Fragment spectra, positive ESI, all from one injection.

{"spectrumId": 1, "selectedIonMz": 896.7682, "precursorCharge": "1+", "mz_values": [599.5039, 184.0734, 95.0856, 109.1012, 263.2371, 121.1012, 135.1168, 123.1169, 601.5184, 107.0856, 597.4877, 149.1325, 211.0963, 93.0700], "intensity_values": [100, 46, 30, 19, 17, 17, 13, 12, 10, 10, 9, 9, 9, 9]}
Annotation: [M+NH4]+ of TG 54:6, C57H98O6 (rule-based lipid annotation). Sum composition; the individual chains are not resolved. Elutes at 4163 s.

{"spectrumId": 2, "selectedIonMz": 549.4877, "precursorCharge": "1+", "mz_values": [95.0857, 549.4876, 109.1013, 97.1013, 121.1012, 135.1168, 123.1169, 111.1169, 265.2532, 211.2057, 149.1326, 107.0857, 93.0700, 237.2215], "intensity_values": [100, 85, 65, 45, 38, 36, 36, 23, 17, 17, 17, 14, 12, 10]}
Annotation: Ion C35H65O4+, likely [M+H-H2O]+ of C35H66O5; structure open. Likely class: Glycerolipids. Elutes at 4173 s.

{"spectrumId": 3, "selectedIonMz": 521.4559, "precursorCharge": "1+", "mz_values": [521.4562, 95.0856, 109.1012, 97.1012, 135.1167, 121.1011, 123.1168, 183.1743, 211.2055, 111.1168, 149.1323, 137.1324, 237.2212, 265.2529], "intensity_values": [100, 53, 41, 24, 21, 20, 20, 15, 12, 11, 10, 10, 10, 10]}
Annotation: Ion C33H61O4+, likely [M+H-H2O]+ of C33H62O5; structure open. Likely class: Glycerolipids. Elutes at 4176 s.

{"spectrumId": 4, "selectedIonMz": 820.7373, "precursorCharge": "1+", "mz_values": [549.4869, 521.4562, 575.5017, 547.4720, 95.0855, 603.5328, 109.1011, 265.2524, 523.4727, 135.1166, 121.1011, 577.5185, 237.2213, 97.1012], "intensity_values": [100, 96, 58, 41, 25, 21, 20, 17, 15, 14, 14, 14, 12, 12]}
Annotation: Lipid: TG 48:2 (C51H94O6, [M+NH4]+). Elutes at 4185 s.

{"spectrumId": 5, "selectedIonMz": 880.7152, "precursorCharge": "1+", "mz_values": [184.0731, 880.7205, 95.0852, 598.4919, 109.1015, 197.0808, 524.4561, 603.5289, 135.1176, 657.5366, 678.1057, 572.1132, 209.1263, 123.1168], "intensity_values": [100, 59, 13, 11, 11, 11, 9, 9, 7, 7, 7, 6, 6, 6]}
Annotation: [M+H]+ of PC O-44:4, C52H98NO7P (rule-based lipid annotation). Elutes at 4186 s.

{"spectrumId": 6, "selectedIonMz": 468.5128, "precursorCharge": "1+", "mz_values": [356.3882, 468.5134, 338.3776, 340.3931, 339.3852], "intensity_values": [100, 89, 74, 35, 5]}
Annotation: Ion C31H66NO+, likely [M]+ of C31H66NO; structure open. Elutes at 4189 s.

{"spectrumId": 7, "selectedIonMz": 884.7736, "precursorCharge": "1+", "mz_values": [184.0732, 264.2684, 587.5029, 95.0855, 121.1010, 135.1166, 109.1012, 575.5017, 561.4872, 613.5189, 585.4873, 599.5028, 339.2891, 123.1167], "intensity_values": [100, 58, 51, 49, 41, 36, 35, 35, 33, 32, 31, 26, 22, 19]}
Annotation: Level 4: C56H102NO6+. Elutes at 4190 s.

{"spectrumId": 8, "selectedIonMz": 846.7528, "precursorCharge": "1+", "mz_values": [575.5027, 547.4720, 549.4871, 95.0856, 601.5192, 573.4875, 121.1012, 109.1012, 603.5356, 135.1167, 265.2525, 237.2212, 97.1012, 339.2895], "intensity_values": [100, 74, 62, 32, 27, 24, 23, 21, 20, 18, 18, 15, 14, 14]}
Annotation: triacylglycerol; TG 50:3; C53H96O6; [M+NH4]+. Elutes at 4196 s.

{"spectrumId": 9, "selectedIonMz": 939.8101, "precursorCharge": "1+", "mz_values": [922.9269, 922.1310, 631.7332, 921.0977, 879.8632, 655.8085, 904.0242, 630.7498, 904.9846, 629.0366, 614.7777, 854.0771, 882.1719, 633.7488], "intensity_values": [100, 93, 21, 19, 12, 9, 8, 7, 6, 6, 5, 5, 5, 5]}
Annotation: Not annotated. Elutes at 4204 s.

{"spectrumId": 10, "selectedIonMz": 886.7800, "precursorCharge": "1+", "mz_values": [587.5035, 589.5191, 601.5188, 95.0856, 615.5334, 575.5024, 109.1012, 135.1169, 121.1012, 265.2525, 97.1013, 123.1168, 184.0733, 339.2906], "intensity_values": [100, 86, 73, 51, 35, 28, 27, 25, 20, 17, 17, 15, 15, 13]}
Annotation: [M+NH4]+ of TG 53:4, C56H100O6 (rule-based lipid annotation). Sum composition; the individual chains are not resolved. Elutes at 4209 s.

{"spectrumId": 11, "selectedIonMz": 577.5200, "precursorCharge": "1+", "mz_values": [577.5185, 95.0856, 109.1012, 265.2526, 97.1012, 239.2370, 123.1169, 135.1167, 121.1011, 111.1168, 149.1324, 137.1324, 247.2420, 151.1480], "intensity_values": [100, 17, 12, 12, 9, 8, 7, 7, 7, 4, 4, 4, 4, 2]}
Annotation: Ion formula C37H69O4+; adduct and structure open. Likely class: Glycerolipids. Elutes at 4211 s.

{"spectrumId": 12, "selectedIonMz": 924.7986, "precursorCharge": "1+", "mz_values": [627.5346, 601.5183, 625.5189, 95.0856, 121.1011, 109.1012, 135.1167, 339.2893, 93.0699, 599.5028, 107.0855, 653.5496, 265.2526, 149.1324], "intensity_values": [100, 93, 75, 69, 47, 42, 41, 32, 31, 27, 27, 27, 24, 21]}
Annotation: Level 3: TG 56:6 | C59H102O6 | [M+NH4]+. Elutes at 4216 s.

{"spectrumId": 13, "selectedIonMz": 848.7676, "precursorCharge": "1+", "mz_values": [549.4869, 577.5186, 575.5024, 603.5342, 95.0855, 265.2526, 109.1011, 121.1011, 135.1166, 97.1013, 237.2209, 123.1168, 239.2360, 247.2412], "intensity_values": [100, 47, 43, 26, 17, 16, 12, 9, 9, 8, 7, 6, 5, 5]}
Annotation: triacylglycerol; TG 50:2; C53H98O6; [M+NH4]+. Elutes at 4229 s.

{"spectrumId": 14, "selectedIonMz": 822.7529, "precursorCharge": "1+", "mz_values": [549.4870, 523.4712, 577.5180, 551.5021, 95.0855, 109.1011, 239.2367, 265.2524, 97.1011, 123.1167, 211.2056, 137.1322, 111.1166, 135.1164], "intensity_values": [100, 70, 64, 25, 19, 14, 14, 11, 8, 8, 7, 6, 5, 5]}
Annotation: Lipid: TG 48:1 (C51H96O6, [M+NH4]+). Sum composition; the individual chains are not resolved. Elutes at 4230 s.

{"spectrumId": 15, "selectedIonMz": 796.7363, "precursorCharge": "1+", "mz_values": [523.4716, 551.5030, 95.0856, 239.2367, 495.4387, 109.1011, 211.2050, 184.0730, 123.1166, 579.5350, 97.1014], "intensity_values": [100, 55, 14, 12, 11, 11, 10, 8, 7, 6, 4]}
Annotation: triacylglycerol; TG 46:0; C49H94O6; [M+NH4]+. Only the total of carbons and double bonds is known. Elutes at 4230 s.

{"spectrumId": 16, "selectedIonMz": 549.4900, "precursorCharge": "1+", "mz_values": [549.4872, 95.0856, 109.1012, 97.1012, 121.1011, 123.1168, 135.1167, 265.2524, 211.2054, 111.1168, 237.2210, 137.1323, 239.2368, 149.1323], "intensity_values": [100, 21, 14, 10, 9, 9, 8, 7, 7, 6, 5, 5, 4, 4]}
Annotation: Ion C35H65O4+, likely [M+H-H2O]+ of C35H66O5; structure open. Likely class: Glycerolipids. Elutes at 4232 s.

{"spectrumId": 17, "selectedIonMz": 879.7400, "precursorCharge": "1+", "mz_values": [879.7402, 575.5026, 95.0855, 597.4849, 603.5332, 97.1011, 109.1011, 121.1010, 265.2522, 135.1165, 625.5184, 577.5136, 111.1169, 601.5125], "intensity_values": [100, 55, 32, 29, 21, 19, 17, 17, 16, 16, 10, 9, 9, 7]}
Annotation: Tentative composition C55H100NaO6+. Elutes at 4233 s.

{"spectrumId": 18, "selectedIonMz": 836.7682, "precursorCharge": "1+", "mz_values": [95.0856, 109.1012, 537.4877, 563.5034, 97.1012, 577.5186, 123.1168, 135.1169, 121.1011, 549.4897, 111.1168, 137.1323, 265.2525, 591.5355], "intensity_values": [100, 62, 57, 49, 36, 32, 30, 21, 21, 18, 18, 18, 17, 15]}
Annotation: triacylglycerol; TG 49:1; C52H98O6; [M+NH4]+. Sum composition; the individual chains are not resolved. Elutes at 4236 s.

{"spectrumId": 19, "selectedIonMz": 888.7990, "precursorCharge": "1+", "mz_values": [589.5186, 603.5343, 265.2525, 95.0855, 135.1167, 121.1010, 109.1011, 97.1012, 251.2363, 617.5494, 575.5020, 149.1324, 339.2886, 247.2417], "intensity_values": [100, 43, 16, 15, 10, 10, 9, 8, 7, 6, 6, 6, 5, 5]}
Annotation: triacylglycerol; TG 53:3; C56H102O6; [M+NH4]+. Only the total of carbons and double bonds is known. Elutes at 4242 s.

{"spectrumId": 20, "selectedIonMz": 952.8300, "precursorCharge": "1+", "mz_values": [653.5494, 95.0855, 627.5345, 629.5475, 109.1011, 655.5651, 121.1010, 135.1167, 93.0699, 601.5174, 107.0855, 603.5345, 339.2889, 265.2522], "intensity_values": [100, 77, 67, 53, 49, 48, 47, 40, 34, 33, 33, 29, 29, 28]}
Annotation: triacylglycerol; TG 58:6; C61H106O6; [M+NH4]+. Elutes at 4248 s.

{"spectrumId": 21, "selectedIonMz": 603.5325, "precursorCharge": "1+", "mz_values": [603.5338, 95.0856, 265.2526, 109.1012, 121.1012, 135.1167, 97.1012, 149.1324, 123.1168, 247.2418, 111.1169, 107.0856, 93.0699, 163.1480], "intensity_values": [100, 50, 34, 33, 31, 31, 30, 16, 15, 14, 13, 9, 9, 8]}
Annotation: Ion formula C39H71O4+; adduct and structure open. Likely class: Glycerolipids. Elutes at 4250 s.

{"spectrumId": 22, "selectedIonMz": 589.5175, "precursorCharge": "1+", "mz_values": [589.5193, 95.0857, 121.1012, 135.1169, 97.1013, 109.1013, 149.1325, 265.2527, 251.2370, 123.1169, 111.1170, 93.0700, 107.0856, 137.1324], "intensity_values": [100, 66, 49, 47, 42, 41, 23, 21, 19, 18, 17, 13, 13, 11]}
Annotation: Ion C38H69O4+, likely [M+H-H2O]+ of C38H70O5; structure open. Likely class: Glycerolipids. Elutes at 4254 s.

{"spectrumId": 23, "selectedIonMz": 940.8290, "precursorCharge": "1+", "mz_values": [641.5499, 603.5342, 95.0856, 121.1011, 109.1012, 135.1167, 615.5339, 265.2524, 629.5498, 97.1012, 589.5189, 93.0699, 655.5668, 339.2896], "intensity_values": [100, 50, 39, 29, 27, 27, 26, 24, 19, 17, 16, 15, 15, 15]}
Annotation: [M+NH4]+ of TG 57:5, C60H106O6 (rule-based lipid annotation). Elutes at 4267 s.

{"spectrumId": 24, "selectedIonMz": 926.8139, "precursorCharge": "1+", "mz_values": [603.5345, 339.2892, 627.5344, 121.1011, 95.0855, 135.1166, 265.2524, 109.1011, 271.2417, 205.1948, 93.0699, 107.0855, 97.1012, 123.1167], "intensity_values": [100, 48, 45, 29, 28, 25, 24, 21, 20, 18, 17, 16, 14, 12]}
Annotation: triacylglycerol; TG 56:5; C59H104O6; [M+NH4]+. Elutes at 4269 s.

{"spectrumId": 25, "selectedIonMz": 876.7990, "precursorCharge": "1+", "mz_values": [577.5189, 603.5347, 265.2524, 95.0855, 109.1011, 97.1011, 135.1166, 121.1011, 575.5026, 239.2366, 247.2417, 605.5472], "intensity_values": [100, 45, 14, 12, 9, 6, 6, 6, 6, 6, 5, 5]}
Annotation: triacylglycerol; TG 52:2; C55H102O6; [M+NH4]+. Only the total of carbons and double bonds is known. Elutes at 4272 s.

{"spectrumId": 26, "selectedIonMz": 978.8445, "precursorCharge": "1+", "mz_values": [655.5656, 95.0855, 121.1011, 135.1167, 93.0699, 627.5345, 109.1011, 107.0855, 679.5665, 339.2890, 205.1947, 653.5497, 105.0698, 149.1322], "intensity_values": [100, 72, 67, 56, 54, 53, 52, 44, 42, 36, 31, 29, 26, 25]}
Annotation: Lipid: TG 60:7 (C63H108O6, [M+NH4]+). Elutes at 4275 s.

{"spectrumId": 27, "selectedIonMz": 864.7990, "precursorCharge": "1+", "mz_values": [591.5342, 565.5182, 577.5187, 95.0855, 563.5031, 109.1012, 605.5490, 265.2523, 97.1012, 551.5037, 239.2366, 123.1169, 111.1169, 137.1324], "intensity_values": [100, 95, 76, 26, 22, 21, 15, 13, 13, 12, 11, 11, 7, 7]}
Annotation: Level 3: TG 51:1 | C54H102O6 | [M+NH4]+. Elutes at 4280 s.

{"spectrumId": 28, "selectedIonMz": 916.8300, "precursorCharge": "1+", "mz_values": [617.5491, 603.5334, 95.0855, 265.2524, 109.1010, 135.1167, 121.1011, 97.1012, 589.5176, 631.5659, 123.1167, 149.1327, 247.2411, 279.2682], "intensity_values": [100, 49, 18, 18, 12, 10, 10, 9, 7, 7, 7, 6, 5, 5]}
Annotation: [M+NH4]+ of TG 55:3, C58H106O6 (rule-based lipid annotation). Elutes at 4281 s.

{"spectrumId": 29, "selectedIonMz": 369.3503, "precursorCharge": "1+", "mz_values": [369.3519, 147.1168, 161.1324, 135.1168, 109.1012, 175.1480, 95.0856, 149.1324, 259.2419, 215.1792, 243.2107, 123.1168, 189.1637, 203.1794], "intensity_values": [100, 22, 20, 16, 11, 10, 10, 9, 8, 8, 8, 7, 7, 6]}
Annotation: Ion formula C27H45+; adduct and structure open. Likely class: Steroids and steroid derivatives. Elutes at 4288 s.

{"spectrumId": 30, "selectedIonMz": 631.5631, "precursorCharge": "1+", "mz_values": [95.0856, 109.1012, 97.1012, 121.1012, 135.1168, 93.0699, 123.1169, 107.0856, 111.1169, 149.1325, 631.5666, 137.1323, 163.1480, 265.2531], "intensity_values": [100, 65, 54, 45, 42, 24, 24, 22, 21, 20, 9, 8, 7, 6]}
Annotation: Ion formula C41H75O4+; adduct and structure open. Likely class: Glycerolipids. Elutes at 4303 s.

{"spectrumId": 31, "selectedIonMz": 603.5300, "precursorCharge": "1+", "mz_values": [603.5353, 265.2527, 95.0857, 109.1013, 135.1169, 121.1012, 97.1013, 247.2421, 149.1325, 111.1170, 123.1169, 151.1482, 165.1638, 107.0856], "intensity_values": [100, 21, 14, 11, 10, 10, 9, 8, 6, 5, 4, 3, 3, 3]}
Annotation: Ion C39H71O4+, likely [M+H-H2O]+ of C39H72O5; structure open. Likely class: Glycerolipids. Elutes at 4314 s.

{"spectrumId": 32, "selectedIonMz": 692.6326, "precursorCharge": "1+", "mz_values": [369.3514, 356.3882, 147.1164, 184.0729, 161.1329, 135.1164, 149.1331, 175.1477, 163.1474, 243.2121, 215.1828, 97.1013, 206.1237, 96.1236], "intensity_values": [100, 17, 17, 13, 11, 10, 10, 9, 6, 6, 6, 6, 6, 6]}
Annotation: Lipid: CE 20:3 (C47H78O2, [M+NH4]+). Elutes at 4330 s.

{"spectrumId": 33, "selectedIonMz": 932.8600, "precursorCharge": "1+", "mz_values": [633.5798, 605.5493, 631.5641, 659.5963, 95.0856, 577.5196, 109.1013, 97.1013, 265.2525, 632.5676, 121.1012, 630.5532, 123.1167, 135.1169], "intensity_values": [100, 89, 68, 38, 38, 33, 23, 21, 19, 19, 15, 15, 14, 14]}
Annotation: triacylglycerol; TG 56:2; C59H110O6; [M+NH4]+. Elutes at 4332 s.

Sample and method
Sample origin: Homo sapiens
Instrument: LTQ Orbitrap Velos
Method: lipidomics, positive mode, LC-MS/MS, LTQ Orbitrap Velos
Material: primary human airway epithelial cells
Extract: MPLEx chloroform/methanol, lipid phase
Treatment: icMERS-CoV infection
Time: 12 h
Title: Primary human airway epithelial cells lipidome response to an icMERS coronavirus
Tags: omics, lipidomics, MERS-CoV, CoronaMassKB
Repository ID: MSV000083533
